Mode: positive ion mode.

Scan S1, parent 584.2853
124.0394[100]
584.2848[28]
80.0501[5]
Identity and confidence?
Ion formula C32H42NO9+; adduct and structure open. (p = 0.99). Collision energy 27.5.
Assigned peaks: m/z 80.0501 C5H6N+; m/z 124.0394 C6H6NO2+; m/z 584.2848 C32H42NO9+ precursor

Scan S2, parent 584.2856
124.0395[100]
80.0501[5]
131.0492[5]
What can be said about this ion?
Ion formula C32H42NO9+; adduct and structure open. (p = 0.99). Collision energy 27.5.
Assigned peaks: m/z 80.0501 C5H6N+; m/z 124.0395 C6H6NO2+; m/z 131.0492 C9H7O+

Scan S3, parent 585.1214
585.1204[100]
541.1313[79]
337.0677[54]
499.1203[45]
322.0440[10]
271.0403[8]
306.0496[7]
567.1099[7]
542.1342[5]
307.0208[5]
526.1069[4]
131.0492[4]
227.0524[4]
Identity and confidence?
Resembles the [M+Na]+ spectrum of Maackiain-3-O-glucosyl-6''-O-malonate (O=C(O)CC(=O)OCC1OC(Oc2ccc3c(c2)OCC2c4cc5c(cc4OC32)OCO5)C(O)C(O)C1O, m/z 555.1109); the precursor differs by +CH2O. (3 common, 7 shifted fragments) Formula C26H26O14, [M+Na]+. The scaffold is a hypothesis. Collision energy 27.5.
Assigned peaks: m/z 227.0524 C8H12NaO6+; m/z 337.0677 C17H14NaO6+; m/z 499.1203 C23H24NaO11+; m/z 541.1313 C25H26NaO12+; m/z 585.1204 C26H26NaO14+ precursor

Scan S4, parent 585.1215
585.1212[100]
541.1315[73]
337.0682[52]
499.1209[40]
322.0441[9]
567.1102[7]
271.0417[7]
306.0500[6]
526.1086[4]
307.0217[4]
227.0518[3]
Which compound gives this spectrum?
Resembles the [M+Na]+ spectrum of Maackiain-3-O-glucosyl-6''-O-malonate (O=C(O)CC(=O)OCC1OC(Oc2ccc3c(c2)OCC2c4cc5c(cc4OC32)OCO5)C(O)C(O)C1O, m/z 555.1109); the precursor differs by +CH2O. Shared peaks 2, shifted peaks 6. Likely C26H26O14, observed as [M+Na]+. The link is tentative. Collision energy 27.5.
Assigned peaks: m/z 337.0682 C17H14NaO6+; m/z 499.1209 C23H24NaO11+; m/z 541.1315 C25H26NaO12+; m/z 585.1212 C26H26NaO14+ precursor

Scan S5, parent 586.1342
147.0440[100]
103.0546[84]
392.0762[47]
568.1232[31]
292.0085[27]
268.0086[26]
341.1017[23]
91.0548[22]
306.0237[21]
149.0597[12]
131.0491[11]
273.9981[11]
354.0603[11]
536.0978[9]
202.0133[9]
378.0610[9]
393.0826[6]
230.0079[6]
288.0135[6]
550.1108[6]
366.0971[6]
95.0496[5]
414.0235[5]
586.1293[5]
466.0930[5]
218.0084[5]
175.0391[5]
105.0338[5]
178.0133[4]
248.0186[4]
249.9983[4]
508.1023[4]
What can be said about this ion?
Ion formula C31H24NO11+; adduct and structure open. (p = 0.95). Collision energy 27.5.
Assigned peaks: m/z 91.0548 C7H7+; m/z 95.0496 C6H7O+; m/z 103.0546 C8H7+; m/z 105.0338 C7H5O+; m/z 131.0491 C9H7O+; m/z 147.0440 C9H7O2+; m/z 149.0597 C9H9O2+; m/z 175.0391 C10H7O3+; m/z 248.0186 C11H6NO6+; m/z 268.0086 C10H6NO8+; m/z 341.1017 C19H17O6+; m/z 354.0603 C18H12NO7+; m/z 366.0971 C20H16NO6+; m/z 378.0610 C20H12NO7+; m/z 392.0762 C21H14NO7+; m/z 393.0826 C18H17O10+; m/z 466.0930 C27H16NO7+; m/z 508.1023 C29H18NO8+; m/z 536.0978 C30H18NO9+; m/z 568.1232 C31H22NO10+; m/z 586.1293 C31H24NO11+ precursor

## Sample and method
Source given for the study: Scutellaria barbata
MS platform: Q Exactive
Title: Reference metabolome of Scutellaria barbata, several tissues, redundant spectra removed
